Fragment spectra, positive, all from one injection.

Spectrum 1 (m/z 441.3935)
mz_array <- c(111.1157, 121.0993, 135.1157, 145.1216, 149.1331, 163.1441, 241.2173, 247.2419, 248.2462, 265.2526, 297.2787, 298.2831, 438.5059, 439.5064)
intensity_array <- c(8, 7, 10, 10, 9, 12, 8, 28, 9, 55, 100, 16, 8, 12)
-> C27H53O4+; most likely C27H52O4 as [M+H]+. No structure assigned. Likely class: Fatty Acyls. Retention time: 12.8 min.
Peak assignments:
  111.1157: C8H15+
  135.1157: C10H15+
  145.1216: C8H17O2+
  149.1331: C11H17+
  241.2173: C15H29O2+
  265.2526: C18H33O+ loss of C9H20O3
  297.2787: C19H37O2+ loss of C8H16O2

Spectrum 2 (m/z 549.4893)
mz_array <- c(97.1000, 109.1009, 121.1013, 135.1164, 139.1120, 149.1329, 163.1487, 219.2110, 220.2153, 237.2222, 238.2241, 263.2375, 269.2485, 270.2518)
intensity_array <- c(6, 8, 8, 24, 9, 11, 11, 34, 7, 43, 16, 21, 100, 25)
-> Composition C35H65O4+; not identified further. Likely class: Fatty Acyls. Retention time: 13.3 min.
Peak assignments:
  97.1000: C7H13+
  109.1009: C8H13+
  121.1013: C9H13+
  135.1164: C10H15+
  139.1120: C9H15O+
  149.1329: C11H17+
  163.1487: C12H19+
  219.2110: C16H27+
  237.2222: C16H29O+
  263.2375: C18H31O+
  269.2485: C17H33O2+

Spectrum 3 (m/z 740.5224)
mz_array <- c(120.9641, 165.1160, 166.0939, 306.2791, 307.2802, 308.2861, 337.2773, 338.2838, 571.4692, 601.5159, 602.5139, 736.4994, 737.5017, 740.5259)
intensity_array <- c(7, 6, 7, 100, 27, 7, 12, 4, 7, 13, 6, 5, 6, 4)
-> [M+H]+ of C41H74NO8P: LNAPE 18:2/N-18:2, CCCCCC=CCC=CCCCCCCCC(=O)NCCOP(=O)(O)OCC(O)COC(=O)CCCCCCCC=CCC=CCCCCC, or an isomer much like it. Likely class: Glycerophospholipids. Retention time: 13.6 min.
Peak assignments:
  306.2791: C20H36NO+
  337.2773: C24H35N+•
  338.2838: C24H36N+
  571.4692: C37H63O4+ loss of C4H12NO4P
  601.5159: C39H69O4+ loss of C2H6NO4P
  602.5139: C38H68NO4+ loss of C3H7O4P
Chance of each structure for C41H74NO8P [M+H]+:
  LNAPE 18:2/N-18:2, CCCCCC=CCC=CCCCCCCCC(=O)NCCOP(=O)(O)OCC(O)COC(=O)CCCCCCCC=CCC=CCCCCC, p=0.35
  not listed, p=0.65

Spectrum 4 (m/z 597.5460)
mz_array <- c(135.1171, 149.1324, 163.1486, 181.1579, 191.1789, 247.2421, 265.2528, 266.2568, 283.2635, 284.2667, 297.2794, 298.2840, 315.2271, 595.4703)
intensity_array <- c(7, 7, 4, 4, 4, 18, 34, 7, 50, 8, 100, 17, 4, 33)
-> C37H73O5+; most likely C37H72O5 as [M+H]+. No structure assigned. Likely class: Fatty Acyls. Retention time: 12.5 min.
Peak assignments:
  135.1171: C10H15+
  149.1324: C11H17+
  163.1486: C12H19+
  181.1579: C12H21O+
  191.1789: C14H23+
  247.2421: C18H31+
  265.2528: C18H33O+
  283.2635: C18H35O2+
  297.2794: C19H37O2+
Chance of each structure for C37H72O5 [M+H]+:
  (18-methoxy-18-oxooctadecan-7-yl) 12-hydroxyoctadecanoate, CCCCCCC(O)CCCCCCCCCCC(=O)OC(CCCCCC)CCCCCCCCCCC(=O)OC, p=0.10
  CCCCCCCCC(CCCCCCCCC(=O)OC)OC(=O)CCCCCCCCCCC(O)CCCCCC (in silico), p=0.03
  not listed, p=0.87

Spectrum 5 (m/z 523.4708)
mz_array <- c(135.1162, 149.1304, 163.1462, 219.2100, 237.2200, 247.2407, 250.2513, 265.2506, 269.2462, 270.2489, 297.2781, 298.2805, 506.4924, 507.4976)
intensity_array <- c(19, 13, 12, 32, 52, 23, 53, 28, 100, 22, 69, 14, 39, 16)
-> Composition C33H63O4+; not identified further. Likely class: Fatty Acyls. Retention time: 13.1 min.
Peak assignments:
  135.1162: C10H15+
  219.2100: C16H27+
  237.2200: C16H29O+
  247.2407: C18H31+
  265.2506: C18H33O+
  269.2462: C17H33O2+
  297.2781: C19H37O2+

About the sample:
Sample origin: Homo sapiens
Acquired on: maXis
Study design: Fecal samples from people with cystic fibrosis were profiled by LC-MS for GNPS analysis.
Material: feces
Clinical group: cystic fibrosis
Title: CF Fecal study
Keywords: cystic fibrosis, fecal
